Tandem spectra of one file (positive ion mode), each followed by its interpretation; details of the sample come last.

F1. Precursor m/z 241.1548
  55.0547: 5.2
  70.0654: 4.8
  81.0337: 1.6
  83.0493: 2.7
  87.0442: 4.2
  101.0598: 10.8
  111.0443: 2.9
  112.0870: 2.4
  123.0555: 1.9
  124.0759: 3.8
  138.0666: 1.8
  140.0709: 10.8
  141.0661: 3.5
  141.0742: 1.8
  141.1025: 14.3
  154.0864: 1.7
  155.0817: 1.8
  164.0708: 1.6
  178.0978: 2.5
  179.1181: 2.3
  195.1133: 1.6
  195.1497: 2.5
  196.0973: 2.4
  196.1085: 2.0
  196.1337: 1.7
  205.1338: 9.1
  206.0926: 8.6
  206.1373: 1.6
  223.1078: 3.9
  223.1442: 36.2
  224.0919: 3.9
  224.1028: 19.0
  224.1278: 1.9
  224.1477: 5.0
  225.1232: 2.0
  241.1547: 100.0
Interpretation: The ion is C12H21N2O3+. Retention time: 0.4 min.
Structure candidates for C12H20N2O3 [M+H]+, most likely first: O=C(O)CCCCN1CCCC2C(=O)NCC21 (0.18) | something else (0.82)
Fragment ions: m/z 55.0547 C4H7+ | m/z 70.0654 C4H8N+ | m/z 81.0337 C5H5O+ | m/z 83.0493 C5H7O+ | m/z 87.0442 C4H7O2+ | m/z 101.0598 C5H9O2+ | m/z 111.0443 C6H7O2+ | m/z 123.0555 C6H7N2O+ | m/z 124.0759 C7H10NO+ | m/z 140.0709 C7H10NO2+ | m/z 141.0661 C6H9N2O2+ | m/z 141.1025 C7H13N2O+ | m/z 154.0864 C8H12NO2+ | m/z 155.0817 C7H11N2O2+ | m/z 164.0708 C9H10NO2+ | m/z 179.1181 C10H15N2O+ | m/z 195.1133 C10H15N2O2+ | m/z 195.1497 C11H19N2O+ | m/z 196.0973 C10H14NO3+ | m/z 196.1337 C11H18NO2+ | m/z 205.1338 C12H17N2O+ | m/z 223.1442 C12H19N2O2+ | m/z 224.1278 C12H18NO3+ | m/z 225.1232 C11H17N2O3+ | m/z 241.1547 C12H21N2O3+ (precursor)

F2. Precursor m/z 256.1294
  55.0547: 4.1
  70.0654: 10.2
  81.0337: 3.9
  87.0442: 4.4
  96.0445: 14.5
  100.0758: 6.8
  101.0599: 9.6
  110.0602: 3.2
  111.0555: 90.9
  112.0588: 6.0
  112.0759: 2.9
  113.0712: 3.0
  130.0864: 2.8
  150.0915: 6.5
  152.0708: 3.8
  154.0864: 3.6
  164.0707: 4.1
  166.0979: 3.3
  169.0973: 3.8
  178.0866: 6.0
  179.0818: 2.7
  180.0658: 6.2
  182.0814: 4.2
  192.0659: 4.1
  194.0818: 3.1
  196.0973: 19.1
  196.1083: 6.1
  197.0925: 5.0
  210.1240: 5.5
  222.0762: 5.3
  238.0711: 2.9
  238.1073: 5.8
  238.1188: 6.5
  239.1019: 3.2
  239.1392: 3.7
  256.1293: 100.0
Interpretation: The ion is C11H18N3O4+. Retention time: 0.4 min.
Fragment ions: m/z 55.0547 C4H7+ | m/z 70.0654 C4H8N+ | m/z 81.0337 C5H5O+ | m/z 87.0442 C4H7O2+ | m/z 96.0445 C5H6NO+ | m/z 100.0758 C5H10NO+ | m/z 101.0599 C5H9O2+ | m/z 111.0555 C5H7N2O+ | m/z 150.0915 C9H12NO+ | m/z 152.0708 C8H10NO2+ | m/z 164.0707 C9H10NO2+ | m/z 169.0973 C8H13N2O2+ | m/z 178.0866 C10H12NO2+ | m/z 180.0658 C9H10NO3+ | m/z 182.0814 C9H12NO3+ | m/z 192.0659 C10H10NO3+ | m/z 196.0973 C10H14NO3+ | m/z 196.1083 C9H14N3O2+ | m/z 197.0925 C9H13N2O3+ | m/z 210.1240 C10H16N3O2+ | m/z 238.1188 C11H16N3O3+ | m/z 256.1293 C11H18N3O4+ (precursor)

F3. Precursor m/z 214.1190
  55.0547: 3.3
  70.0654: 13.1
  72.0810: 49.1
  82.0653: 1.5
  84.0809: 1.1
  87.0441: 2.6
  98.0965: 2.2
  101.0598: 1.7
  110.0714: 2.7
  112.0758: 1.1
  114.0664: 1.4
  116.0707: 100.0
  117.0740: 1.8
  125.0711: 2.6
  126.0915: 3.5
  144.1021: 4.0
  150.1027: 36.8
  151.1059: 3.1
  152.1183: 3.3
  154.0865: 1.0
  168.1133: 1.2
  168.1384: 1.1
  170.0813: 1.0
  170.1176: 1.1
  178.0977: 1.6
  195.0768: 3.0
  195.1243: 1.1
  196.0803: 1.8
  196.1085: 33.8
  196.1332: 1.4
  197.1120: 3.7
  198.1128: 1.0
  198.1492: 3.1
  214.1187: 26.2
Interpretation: The ion is C9H16N3O3+. Retention time: 0.4 min.
Fragment ions: m/z 70.0654 C4H8N+ | m/z 72.0810 C4H10N+ | m/z 116.0707 C5H10NO2+ | m/z 150.1027 C8H12N3+ | m/z 196.1085 C9H14N3O2+ | m/z 214.1187 C9H16N3O3+ (precursor)

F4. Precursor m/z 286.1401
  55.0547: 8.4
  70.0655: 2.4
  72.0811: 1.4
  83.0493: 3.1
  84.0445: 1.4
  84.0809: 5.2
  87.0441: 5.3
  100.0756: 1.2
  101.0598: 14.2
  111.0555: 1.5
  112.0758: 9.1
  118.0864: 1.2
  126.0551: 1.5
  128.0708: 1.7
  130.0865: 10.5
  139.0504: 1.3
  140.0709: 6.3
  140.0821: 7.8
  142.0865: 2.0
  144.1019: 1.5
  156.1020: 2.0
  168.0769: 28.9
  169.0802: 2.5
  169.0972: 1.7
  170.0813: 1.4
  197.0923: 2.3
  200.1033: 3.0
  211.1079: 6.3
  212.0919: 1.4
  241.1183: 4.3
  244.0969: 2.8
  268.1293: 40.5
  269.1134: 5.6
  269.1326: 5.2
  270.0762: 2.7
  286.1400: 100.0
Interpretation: The ion is C12H20N3O5+. Retention time: 0.4 min.
Fragment ions: m/z 55.0547 C4H7+ | m/z 70.0655 C4H8N+ | m/z 83.0493 C5H7O+ | m/z 84.0809 C5H10N+ | m/z 87.0441 C4H7O2+ | m/z 101.0598 C5H9O2+ | m/z 112.0758 C6H10NO+ | m/z 128.0708 C6H10NO2+ | m/z 130.0865 C6H12NO2+ | m/z 140.0709 C7H10NO2+ | m/z 140.0821 C6H10N3O+ | m/z 156.1020 C8H14NO2+ | m/z 168.0769 C7H10N3O2+ | m/z 169.0972 C8H13N2O2+ | m/z 197.0923 C9H13N2O3+ | m/z 200.1033 C8H14N3O3+ | m/z 211.1079 C10H15N2O3+ | m/z 241.1183 C11H17N2O4+ | m/z 268.1293 C12H18N3O4+ | m/z 269.1134 C12H17N2O5+ | m/z 286.1400 C12H20N3O5+ (precursor)

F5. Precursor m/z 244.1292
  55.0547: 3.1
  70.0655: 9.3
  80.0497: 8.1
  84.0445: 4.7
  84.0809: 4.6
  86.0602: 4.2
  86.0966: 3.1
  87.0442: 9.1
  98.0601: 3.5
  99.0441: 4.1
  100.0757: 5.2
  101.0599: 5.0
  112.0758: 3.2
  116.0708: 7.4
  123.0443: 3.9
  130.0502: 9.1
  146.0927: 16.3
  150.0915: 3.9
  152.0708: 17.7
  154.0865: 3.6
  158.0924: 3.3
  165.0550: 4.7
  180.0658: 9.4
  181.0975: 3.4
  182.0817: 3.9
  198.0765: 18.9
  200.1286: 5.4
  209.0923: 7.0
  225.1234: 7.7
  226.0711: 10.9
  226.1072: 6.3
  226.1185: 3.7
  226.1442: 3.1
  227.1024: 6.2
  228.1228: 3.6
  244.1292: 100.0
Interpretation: The ion is C10H18N3O4+. Retention time: 0.5 min.
Fragment ions: m/z 55.0547 C4H7+ | m/z 70.0655 C4H8N+ | m/z 80.0497 C5H6N+ | m/z 84.0445 C4H6NO+ | m/z 84.0809 C5H10N+ | m/z 86.0602 C4H8NO+ | m/z 86.0966 C5H12N+ | m/z 87.0442 C4H7O2+ | m/z 98.0601 C5H8NO+ | m/z 99.0441 C5H7O2+ | m/z 100.0757 C5H10NO+ | m/z 101.0599 C5H9O2+ | m/z 112.0758 C6H10NO+ | m/z 116.0708 C5H10NO2+ | m/z 123.0443 C7H7O2+ | m/z 130.0502 C5H8NO3+ | m/z 146.0927 C5H12N3O2+ | m/z 150.0915 C9H12NO+ | m/z 152.0708 C8H10NO2+ | m/z 154.0865 C8H12NO2+ | m/z 158.0924 C6H12N3O2+ | m/z 165.0550 C9H9O3+ | m/z 180.0658 C9H10NO3+ | m/z 181.0975 C9H13N2O2+ | m/z 182.0817 C9H12NO3+ | m/z 198.0765 C9H12NO4+ | m/z 209.0923 C10H13N2O3+ | m/z 226.1185 C10H16N3O3+ | m/z 227.1024 C10H15N2O4+ | m/z 244.1292 C10H18N3O4+ (precursor)

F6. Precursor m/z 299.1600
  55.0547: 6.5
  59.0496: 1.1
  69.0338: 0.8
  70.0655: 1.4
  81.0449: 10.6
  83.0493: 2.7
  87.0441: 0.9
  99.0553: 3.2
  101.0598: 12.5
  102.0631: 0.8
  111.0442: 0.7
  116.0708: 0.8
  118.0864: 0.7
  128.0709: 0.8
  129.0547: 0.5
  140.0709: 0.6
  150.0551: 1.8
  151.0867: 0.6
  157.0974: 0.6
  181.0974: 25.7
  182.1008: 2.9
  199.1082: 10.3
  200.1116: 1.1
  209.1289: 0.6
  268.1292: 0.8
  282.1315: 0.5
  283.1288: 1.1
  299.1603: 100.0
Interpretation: Best ion formula, uncertain: C14H23N2O5+. Another ion of the same compound would help confirm this. Retention time: 0.5 min.
Fragment ions: m/z 55.0547 C4H7+ | m/z 59.0496 C3H7O+ | m/z 70.0655 C4H8N+ | m/z 81.0449 C4H5N2+ | m/z 99.0553 C4H7N2O+ | m/z 101.0598 C5H9O2+ | m/z 150.0551 C8H8NO2+ | m/z 181.0974 C9H13N2O2+ | m/z 199.1082 C9H15N2O3+ | m/z 283.1288 C13H19N2O5+ | m/z 299.1603 C14H23N2O5+ (precursor)

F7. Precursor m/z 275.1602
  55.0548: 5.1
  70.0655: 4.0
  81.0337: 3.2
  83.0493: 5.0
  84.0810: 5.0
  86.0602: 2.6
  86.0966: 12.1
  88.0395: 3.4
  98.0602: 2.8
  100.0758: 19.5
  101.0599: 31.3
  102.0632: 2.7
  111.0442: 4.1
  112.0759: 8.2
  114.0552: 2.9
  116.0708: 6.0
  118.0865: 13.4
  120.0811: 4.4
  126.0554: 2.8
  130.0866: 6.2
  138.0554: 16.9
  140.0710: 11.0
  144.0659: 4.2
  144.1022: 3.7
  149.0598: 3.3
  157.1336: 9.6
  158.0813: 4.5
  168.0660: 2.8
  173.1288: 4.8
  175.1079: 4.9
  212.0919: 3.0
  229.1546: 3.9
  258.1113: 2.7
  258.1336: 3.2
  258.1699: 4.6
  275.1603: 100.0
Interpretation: The ion is C12H23N2O5+. Retention time: 0.6 min.
Fragment ions: m/z 55.0548 C4H7+ | m/z 70.0655 C4H8N+ | m/z 81.0337 C5H5O+ | m/z 83.0493 C5H7O+ | m/z 84.0810 C5H10N+ | m/z 86.0602 C4H8NO+ | m/z 86.0966 C5H12N+ | m/z 88.0395 C3H6NO2+ | m/z 98.0602 C5H8NO+ | m/z 100.0758 C5H10NO+ | m/z 101.0599 C5H9O2+ | m/z 111.0442 C6H7O2+ | m/z 112.0759 C6H10NO+ | m/z 114.0552 C5H8NO2+ | m/z 116.0708 C5H10NO2+ | m/z 118.0865 C5H12NO2+ | m/z 120.0811 C8H10N+ | m/z 126.0554 C6H8NO2+ | m/z 130.0866 C6H12NO2+ | m/z 138.0554 C7H8NO2+ | m/z 140.0710 C7H10NO2+ | m/z 144.0659 C6H10NO3+ | m/z 144.1022 C7H14NO2+ | m/z 149.0598 C9H9O2+ | m/z 157.1336 C8H17N2O+ | m/z 158.0813 C7H12NO3+ | m/z 173.1288 C8H17N2O2+ | m/z 175.1079 C7H15N2O3+ | m/z 212.0919 C10H14NO4+ | m/z 229.1546 C11H21N2O3+ | m/z 258.1336 C12H20NO5+ | m/z 275.1603 C12H23N2O5+ (precursor)

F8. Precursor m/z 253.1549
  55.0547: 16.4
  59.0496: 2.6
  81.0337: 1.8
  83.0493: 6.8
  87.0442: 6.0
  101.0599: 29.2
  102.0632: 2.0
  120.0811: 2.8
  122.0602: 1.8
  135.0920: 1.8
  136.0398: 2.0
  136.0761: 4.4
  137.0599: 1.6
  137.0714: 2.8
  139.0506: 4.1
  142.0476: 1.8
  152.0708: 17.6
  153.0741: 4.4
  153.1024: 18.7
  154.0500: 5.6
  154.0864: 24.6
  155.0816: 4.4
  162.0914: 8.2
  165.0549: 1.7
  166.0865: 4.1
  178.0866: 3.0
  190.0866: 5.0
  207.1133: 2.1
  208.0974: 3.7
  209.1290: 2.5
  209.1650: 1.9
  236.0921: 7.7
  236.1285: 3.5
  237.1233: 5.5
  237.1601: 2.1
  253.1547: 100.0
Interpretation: Best ion formula, uncertain: C13H21N2O3+. Retention time: 0.6 min.
Fragment ions: m/z 55.0547 C4H7+ | m/z 59.0496 C3H7O+ | m/z 81.0337 C5H5O+ | m/z 83.0493 C5H7O+ | m/z 87.0442 C4H7O2+ | m/z 101.0599 C5H9O2+ | m/z 120.0811 C8H10N+ | m/z 122.0602 C7H8NO+ | m/z 135.0920 C8H11N2+ | m/z 136.0398 C7H6NO2+ | m/z 136.0761 C8H10NO+ | m/z 137.0599 C8H9O2+ | m/z 137.0714 C7H9N2O+ | m/z 139.0506 C6H7N2O2+ | m/z 152.0708 C8H10NO2+ | m/z 153.1024 C8H13N2O+ | m/z 154.0500 C7H8NO3+ | m/z 154.0864 C8H12NO2+ | m/z 155.0816 C7H11N2O2+ | m/z 162.0914 C10H12NO+ | m/z 165.0549 C9H9O3+ | m/z 166.0865 C9H12NO2+ | m/z 178.0866 C10H12NO2+ | m/z 190.0866 C11H12NO2+ | m/z 207.1133 C11H15N2O2+ | m/z 208.0974 C11H14NO3+ | m/z 209.1290 C11H17N2O2+ | m/z 209.1650 C12H21N2O+ | m/z 236.1285 C13H18NO3+ | m/z 237.1233 C12H17N2O3+ | m/z 253.1547 C13H21N2O3+ (precursor)

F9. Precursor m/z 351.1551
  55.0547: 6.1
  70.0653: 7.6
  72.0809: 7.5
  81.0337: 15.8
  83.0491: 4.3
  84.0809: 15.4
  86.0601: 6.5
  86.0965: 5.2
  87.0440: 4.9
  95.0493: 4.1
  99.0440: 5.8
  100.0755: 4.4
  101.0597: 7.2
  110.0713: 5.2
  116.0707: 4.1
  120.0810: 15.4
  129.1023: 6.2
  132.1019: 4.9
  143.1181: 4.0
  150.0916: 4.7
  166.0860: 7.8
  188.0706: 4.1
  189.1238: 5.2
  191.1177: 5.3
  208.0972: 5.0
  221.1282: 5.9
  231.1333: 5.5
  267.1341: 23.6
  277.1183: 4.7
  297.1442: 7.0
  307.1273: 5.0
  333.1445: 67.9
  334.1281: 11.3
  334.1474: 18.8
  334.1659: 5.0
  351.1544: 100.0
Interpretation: The ion is C17H23N2O6+. Retention time: 0.6 min.
Fragment ions: m/z 55.0547 C4H7+ | m/z 70.0653 C4H8N+ | m/z 72.0809 C4H10N+ | m/z 81.0337 C5H5O+ | m/z 83.0491 C5H7O+ | m/z 84.0809 C5H10N+ | m/z 86.0601 C4H8NO+ | m/z 86.0965 C5H12N+ | m/z 87.0440 C4H7O2+ | m/z 95.0493 C6H7O+ | m/z 99.0440 C5H7O2+ | m/z 100.0755 C5H10NO+ | m/z 101.0597 C5H9O2+ | m/z 116.0707 C5H10NO2+ | m/z 120.0810 C8H10N+ | m/z 129.1023 C6H13N2O+ | m/z 132.1019 C6H14NO2+ | m/z 143.1181 C7H15N2O+ | m/z 150.0916 C9H12NO+ | m/z 166.0860 C9H12NO2+ | m/z 188.0706 C11H10NO2+ | m/z 189.1238 C8H17N2O3+ | m/z 191.1177 C11H15N2O+ | m/z 208.0972 C11H14NO3+ | m/z 221.1282 C12H17N2O2+ | m/z 231.1333 C10H19N2O4+ | m/z 267.1341 C13H19N2O4+ | m/z 277.1183 C14H17N2O4+ | m/z 297.1442 C14H21N2O5+ | m/z 333.1445 C17H21N2O5+ | m/z 334.1281 C17H20NO6+ | m/z 351.1544 C17H23N2O6+ (precursor)

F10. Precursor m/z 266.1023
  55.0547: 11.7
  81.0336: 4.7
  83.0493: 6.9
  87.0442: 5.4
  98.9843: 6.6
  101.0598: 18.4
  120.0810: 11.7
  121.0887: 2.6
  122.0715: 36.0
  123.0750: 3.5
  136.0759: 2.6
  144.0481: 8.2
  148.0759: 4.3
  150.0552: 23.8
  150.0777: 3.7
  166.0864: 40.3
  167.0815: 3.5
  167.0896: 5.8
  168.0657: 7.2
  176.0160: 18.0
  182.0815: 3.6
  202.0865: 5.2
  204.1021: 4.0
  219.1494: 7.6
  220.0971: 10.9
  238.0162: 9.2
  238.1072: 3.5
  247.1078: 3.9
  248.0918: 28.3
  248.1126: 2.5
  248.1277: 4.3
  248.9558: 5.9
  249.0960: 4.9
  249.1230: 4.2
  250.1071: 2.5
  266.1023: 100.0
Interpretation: Ion C13H16NO5+, likely [M+H]+ of C13H15NO5; structure open. Retention time: 0.6 min.
Fragment ions: m/z 55.0547 C4H7+ | m/z 81.0336 C5H5O+ | m/z 83.0493 C5H7O+ | m/z 87.0442 C4H7O2+ | m/z 101.0598 C5H9O2+ | m/z 120.0810 C8H10N+ | m/z 136.0759 C8H10NO+ | m/z 148.0759 C9H10NO+ | m/z 150.0552 C8H8NO2+ | m/z 166.0864 C9H12NO2+ | m/z 168.0657 C8H10NO3+ | m/z 182.0815 C9H12NO3+ | m/z 202.0865 C12H12NO2+ | m/z 204.1021 C12H14NO2+ | m/z 220.0971 C12H14NO3+ | m/z 238.1072 C12H16NO4+ | m/z 248.0918 C13H14NO4+ | m/z 266.1023 C13H16NO5+ (precursor)

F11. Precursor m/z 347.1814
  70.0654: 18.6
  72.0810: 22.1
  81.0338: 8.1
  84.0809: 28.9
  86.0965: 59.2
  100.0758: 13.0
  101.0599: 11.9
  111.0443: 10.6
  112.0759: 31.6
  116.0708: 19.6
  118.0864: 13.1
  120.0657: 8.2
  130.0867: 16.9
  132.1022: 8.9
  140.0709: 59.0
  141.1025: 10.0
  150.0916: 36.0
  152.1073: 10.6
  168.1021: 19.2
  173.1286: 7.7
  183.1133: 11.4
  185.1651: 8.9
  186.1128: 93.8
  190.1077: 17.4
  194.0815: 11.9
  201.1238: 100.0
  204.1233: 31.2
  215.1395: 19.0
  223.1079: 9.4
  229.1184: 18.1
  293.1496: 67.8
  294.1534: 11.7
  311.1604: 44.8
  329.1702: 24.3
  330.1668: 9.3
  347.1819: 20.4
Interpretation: Ion C15H27N2O7+, likely [M+H]+ of C15H26N2O7; structure open. Retention time: 0.7 min.
Fragment ions: m/z 70.0654 C4H8N+ | m/z 72.0810 C4H10N+ | m/z 81.0338 C5H5O+ | m/z 84.0809 C5H10N+ | m/z 86.0965 C5H12N+ | m/z 100.0758 C5H10NO+ | m/z 101.0599 C5H9O2+ | m/z 111.0443 C6H7O2+ | m/z 112.0759 C6H10NO+ | m/z 116.0708 C5H10NO2+ | m/z 118.0864 C5H12NO2+ | m/z 120.0657 C4H10NO3+ | m/z 130.0867 C6H12NO2+ | m/z 132.1022 C6H14NO2+ | m/z 140.0709 C7H10NO2+ | m/z 141.1025 C7H13N2O+ | m/z 150.0916 C9H12NO+ | m/z 152.1073 C9H14NO+ | m/z 168.1021 C9H14NO2+ | m/z 173.1286 C8H17N2O2+ | m/z 183.1133 C9H15N2O2+ | m/z 185.1651 C10H21N2O+ | m/z 186.1128 C9H16NO3+ | m/z 190.1077 C8H16NO4+ | m/z 201.1238 C9H17N2O3+ | m/z 204.1233 C9H18NO4+ | m/z 215.1395 C10H19N2O3+ | m/z 229.1184 C10H17N2O4+ | m/z 293.1496 C15H21N2O4+ | m/z 311.1604 C15H23N2O5+ | m/z 329.1702 C15H25N2O6+ | m/z 347.1819 C15H27N2O7+ (precursor)

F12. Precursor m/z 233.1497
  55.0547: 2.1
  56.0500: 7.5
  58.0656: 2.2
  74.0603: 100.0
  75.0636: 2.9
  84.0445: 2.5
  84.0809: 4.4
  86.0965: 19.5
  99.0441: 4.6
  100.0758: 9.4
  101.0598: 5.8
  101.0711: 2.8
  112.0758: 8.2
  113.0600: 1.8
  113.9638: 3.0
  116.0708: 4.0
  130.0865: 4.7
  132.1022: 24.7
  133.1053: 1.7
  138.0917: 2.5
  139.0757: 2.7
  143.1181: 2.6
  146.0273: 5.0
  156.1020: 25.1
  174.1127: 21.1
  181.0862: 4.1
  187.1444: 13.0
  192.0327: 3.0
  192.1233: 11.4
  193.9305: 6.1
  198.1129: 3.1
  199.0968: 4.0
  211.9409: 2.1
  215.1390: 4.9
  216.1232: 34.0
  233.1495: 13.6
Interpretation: Ion C10H21N2O4+, likely [M+H]+ of C10H20N2O4; structure open. Retention time: 0.7 min.
Fragment ions: m/z 56.0500 C3H6N+ | m/z 74.0603 C3H8NO+ | m/z 84.0809 C5H10N+ | m/z 86.0965 C5H12N+ | m/z 99.0441 C5H7O2+ | m/z 100.0758 C5H10NO+ | m/z 101.0598 C5H9O2+ | m/z 112.0758 C6H10NO+ | m/z 116.0708 C5H10NO2+ | m/z 130.0865 C6H12NO2+ | m/z 132.1022 C6H14NO2+ | m/z 156.1020 C8H14NO2+ | m/z 174.1127 C8H16NO3+ | m/z 187.1444 C9H19N2O2+ | m/z 192.1233 C8H18NO4+ | m/z 215.1390 C10H19N2O3+ | m/z 216.1232 C10H18NO4+ | m/z 233.1495 C10H21N2O4+ (precursor)

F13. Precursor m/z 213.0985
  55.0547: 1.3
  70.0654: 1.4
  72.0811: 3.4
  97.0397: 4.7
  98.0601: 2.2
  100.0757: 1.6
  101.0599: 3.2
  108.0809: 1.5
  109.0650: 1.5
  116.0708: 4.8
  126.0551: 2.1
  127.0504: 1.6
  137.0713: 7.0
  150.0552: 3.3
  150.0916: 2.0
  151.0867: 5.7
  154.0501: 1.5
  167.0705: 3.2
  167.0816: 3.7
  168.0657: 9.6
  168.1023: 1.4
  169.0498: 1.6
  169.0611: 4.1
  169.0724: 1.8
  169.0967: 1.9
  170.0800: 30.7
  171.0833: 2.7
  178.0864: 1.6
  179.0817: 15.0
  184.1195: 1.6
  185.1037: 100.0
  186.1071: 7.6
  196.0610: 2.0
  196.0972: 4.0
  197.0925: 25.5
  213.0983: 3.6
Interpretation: Ion C8H13N4O3+, likely [M+H]+ of C8H12N4O3; structure open. Retention time: 0.7 min.
Structure candidates for C8H12N4O3 [M+H]+, most likely first: CN(C=O)c1c(N)n(C)c(=O)n(C)c1=O (0.48) | something else (0.52)
Fragment ions: m/z 97.0397 C4H5N2O+ | m/z 116.0708 C5H10NO2+ | m/z 137.0713 C7H9N2O+ | m/z 169.0611 C7H9N2O3+ | m/z 170.0800 C6H10N4O2+• | m/z 185.1037 C7H13N4O2+ | m/z 213.0983 C8H13N4O3+ (precursor)

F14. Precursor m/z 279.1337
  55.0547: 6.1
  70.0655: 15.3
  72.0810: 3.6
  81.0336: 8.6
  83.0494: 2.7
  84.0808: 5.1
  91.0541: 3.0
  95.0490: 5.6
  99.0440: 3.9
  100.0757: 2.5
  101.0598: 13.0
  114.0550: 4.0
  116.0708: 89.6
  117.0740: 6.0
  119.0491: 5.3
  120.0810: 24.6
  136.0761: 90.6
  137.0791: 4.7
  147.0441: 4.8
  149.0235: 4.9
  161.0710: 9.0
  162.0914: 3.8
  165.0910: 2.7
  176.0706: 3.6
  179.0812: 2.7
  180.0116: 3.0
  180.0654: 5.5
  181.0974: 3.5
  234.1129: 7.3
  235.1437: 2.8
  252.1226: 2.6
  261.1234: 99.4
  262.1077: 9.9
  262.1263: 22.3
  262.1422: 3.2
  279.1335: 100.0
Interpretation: The ion is C14H19N2O4+. Retention time: 0.7 min.
Fragment ions: m/z 55.0547 C4H7+ | m/z 70.0655 C4H8N+ | m/z 81.0336 C5H5O+ | m/z 84.0808 C5H10N+ | m/z 95.0490 C6H7O+ | m/z 101.0598 C5H9O2+ | m/z 114.0550 C5H8NO2+ | m/z 116.0708 C5H10NO2+ | m/z 119.0491 C8H7O+ | m/z 120.0810 C8H10N+ | m/z 136.0761 C8H10NO+ | m/z 147.0441 C9H7O2+ | m/z 149.0235 C8H5O3+ | m/z 161.0710 C9H9N2O+ | m/z 180.0654 C9H10NO3+ | m/z 234.1129 C13H16NO3+ | m/z 261.1234 C14H17N2O3+ | m/z 262.1077 C14H16NO4+ | m/z 279.1335 C14H19N2O4+ (precursor)

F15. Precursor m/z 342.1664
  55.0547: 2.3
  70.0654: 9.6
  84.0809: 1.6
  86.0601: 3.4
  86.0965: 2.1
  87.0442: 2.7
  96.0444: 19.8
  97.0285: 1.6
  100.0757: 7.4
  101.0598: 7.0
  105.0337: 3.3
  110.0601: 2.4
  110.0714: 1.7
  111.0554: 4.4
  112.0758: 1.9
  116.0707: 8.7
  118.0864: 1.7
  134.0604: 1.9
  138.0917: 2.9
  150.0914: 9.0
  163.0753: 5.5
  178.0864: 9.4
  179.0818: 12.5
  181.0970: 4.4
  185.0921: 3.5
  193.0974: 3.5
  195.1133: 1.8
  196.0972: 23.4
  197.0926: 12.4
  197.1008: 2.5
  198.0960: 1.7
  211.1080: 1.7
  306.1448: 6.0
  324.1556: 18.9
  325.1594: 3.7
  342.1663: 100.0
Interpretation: Best ion formula, uncertain: C15H24N3O6+. Retention time: 0.8 min.
Fragment ions: m/z 55.0547 C4H7+ | m/z 70.0654 C4H8N+ | m/z 84.0809 C5H10N+ | m/z 86.0601 C4H8NO+ | m/z 86.0965 C5H12N+ | m/z 87.0442 C4H7O2+ | m/z 96.0444 C5H6NO+ | m/z 97.0285 C5H5O2+ | m/z 100.0757 C5H10NO+ | m/z 101.0598 C5H9O2+ | m/z 105.0337 C7H5O+ | m/z 110.0601 C6H8NO+ | m/z 110.0714 C5H8N3+ | m/z 111.0554 C5H7N2O+ | m/z 112.0758 C6H10NO+ | m/z 116.0707 C5H10NO2+ | m/z 118.0864 C5H12NO2+ | m/z 134.0604 C8H8NO+ | m/z 138.0917 C8H12NO+ | m/z 150.0914 C9H12NO+ | m/z 163.0753 C10H11O2+ | m/z 178.0864 C10H12NO2+ | m/z 179.0818 C9H11N2O2+ | m/z 181.0970 C9H13N2O2+ | m/z 185.0921 C8H13N2O3+ | m/z 193.0974 C10H13N2O2+ | m/z 195.1133 C10H15N2O2+ | m/z 196.0972 C10H14NO3+ | m/z 197.0926 C9H13N2O3+ | m/z 211.1080 C10H15N2O3+ | m/z 306.1448 C15H20N3O4+ | m/z 324.1556 C15H22N3O5+ | m/z 342.1663 C15H24N3O6+ (precursor)

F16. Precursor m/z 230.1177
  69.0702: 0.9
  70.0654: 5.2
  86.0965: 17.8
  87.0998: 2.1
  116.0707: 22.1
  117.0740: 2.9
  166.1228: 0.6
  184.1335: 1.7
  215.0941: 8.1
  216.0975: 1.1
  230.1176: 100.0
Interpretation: Ion C14H16NO2+, likely [M+H]+ of C14H15NO2; structure open. Retention time: 0.8 min.
Structure candidates for C14H15NO2 [M+H]+, most likely first: 5-methoxy-2,3,4,10-tetrahydro-1H-acridin-9-one, COc1cccc2c(=O)c3c([nH]c12)CCCC3 (0.11) | 6-methoxy-2,4-dimethyl-2,3-dihydrofuro[3,2-c]quinoline, COc1cccc2c3c(c(C)nc12)CC(C)O3 (0.06) | something else (0.83)
Fragment ions: m/z 69.0702 C5H9+ | m/z 70.0654 C4H8N+ | m/z 116.0707 C5H10NO2+ | m/z 215.0941 C13H13NO2+• | m/z 230.1176 C14H16NO2+ (precursor)

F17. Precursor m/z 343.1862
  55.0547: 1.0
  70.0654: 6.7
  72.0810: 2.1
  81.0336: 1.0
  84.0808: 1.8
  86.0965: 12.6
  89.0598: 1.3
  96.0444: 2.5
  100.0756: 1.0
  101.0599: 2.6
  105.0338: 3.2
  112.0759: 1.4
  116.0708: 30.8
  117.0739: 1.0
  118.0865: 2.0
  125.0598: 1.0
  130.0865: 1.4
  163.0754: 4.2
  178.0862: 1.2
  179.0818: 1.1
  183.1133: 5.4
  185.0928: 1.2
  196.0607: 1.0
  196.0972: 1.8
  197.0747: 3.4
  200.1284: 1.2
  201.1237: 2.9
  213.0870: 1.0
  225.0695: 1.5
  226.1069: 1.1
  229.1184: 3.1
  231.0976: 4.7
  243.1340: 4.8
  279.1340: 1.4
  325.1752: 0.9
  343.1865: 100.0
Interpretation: Level 4: C16H26N2O6 | [M+H]+. Retention time: 0.9 min.
Fragment ions: m/z 70.0654 C4H8N+ | m/z 72.0810 C4H10N+ | m/z 84.0808 C5H10N+ | m/z 86.0965 C5H12N+ | m/z 89.0598 C4H9O2+ | m/z 96.0444 C5H6NO+ | m/z 101.0599 C5H9O2+ | m/z 105.0338 C7H5O+ | m/z 112.0759 C6H10NO+ | m/z 116.0708 C5H10NO2+ | m/z 118.0865 C5H12NO2+ | m/z 130.0865 C6H12NO2+ | m/z 163.0754 C10H11O2+ | m/z 178.0862 C10H12NO2+ | m/z 183.1133 C9H15N2O2+ | m/z 196.0972 C10H14NO3+ | m/z 201.1237 C9H17N2O3+ | m/z 229.1184 C10H17N2O4+ | m/z 231.0976 C9H15N2O5+ | m/z 243.1340 C11H19N2O4+ | m/z 279.1340 C14H19N2O4+ | m/z 343.1865 C16H27N2O6+ (precursor)

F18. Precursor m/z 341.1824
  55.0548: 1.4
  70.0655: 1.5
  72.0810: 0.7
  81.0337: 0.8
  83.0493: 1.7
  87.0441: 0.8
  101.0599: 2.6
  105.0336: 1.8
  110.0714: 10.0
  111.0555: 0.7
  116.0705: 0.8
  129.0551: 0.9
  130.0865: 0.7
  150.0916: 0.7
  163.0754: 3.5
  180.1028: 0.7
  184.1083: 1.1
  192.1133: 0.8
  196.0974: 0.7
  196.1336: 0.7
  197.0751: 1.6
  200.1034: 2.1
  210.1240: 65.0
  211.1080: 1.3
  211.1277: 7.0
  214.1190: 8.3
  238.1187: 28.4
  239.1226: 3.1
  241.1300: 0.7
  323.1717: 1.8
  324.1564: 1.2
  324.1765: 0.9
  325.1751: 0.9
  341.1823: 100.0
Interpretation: Best ion formula, uncertain: C15H25N4O5+. Retention time: 0.9 min.
Fragment ions: m/z 110.0714 C5H8N3+ | m/z 163.0754 C10H11O2+ | m/z 210.1240 C10H16N3O2+ | m/z 214.1190 C9H16N3O3+ | m/z 238.1187 C11H16N3O3+ | m/z 341.1823 C15H25N4O5+ (precursor)

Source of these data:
Organism or sample type: Homo sapiens
Acquired on: Q Exactive
Study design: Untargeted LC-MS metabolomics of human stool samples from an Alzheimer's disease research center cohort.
This injection: material: stool
Data set: U19 Stanford ADRC Samples
